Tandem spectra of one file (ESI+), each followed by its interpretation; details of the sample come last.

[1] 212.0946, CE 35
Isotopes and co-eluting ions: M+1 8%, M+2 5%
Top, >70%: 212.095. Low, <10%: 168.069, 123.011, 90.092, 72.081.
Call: Composition C7H18NO4S+; not identified further. Class: Organic sulfonic acids and derivatives. It comes off at 1375 s.
Ranked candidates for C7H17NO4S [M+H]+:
- C[N+](C)(CCO)CCCS(=O)(=O)[O-] (30%)
- none of these (70%)
Annotated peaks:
- 212.095: C7H18NO4S+ precursor
- 168.069: C5H14NO3S+ (C2H4O lost)
- 123.011: C3H7O3S+ (C4H11NO lost)
- 90.092: C4H12NO+
- 72.081: C4H10N+

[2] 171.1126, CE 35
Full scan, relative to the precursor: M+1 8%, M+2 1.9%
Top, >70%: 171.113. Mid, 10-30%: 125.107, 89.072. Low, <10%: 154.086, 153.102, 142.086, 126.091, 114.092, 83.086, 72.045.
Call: Composition C8H15N2O2+; not identified further. It comes off at 1359 s.
Ranked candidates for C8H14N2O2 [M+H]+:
- 1,5-diazecane-2,6-dione, O=C1CCCCNC(=O)CCN1 (10%)
- none of these (90%)
Annotated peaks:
- 171.113: C8H15N2O2+ precursor
- 154.086: C8H12NO2+ (NH3 lost)
- 153.102: C8H13N2O+ (H2O lost)
- 142.086: C7H12NO2+ (CH3N lost)
- 126.091: C7H12NO+ (CH3NO lost)
- 125.107: C7H13N2+ (CH2O2 lost)
- 114.092: C6H12NO+ (C2H3NO lost)
- 89.072: C3H9N2O+ (C5H6O lost)
- 83.086: C6H11+ (C2H4N2O2 lost)
- 72.045: C3H6NO+ (C5H9NO lost)

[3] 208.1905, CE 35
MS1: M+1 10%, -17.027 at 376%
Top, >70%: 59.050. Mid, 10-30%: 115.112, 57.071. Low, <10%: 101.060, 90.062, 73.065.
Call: C10H26NO3+; most likely C10H22O3 as [M+NH4]+. No structure assigned. It comes off at 1362 s.
Ranked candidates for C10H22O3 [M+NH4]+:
- 1-(1-butoxypropan-2-yloxy)propan-2-ol, CCCCOCC(C)OCC(C)O (12%)
- none of these (88%)
Annotated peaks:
- 115.112: C7H15O+ (C3H11NO2 lost)
- 101.060: C5H9O2+
- 73.065: C4H9O+
- 59.050: C3H7O+
- 57.071: C4H9+

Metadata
Organism or sample type: Mus musculus
Mass spectrometer: Thermo Q Exactive Orbitrap
Sample metadata: health: diabetic pregnancy (hyperglycemic); time: embryonic day 18; genotype: Akita diabetic dam; treatment: 13C-glucose infusion of dam for 3 hours; material: fetal brain; chromatography: HILIC; SeQuant ZIC-HILIC (150 x 2.1mm,5um)
Project: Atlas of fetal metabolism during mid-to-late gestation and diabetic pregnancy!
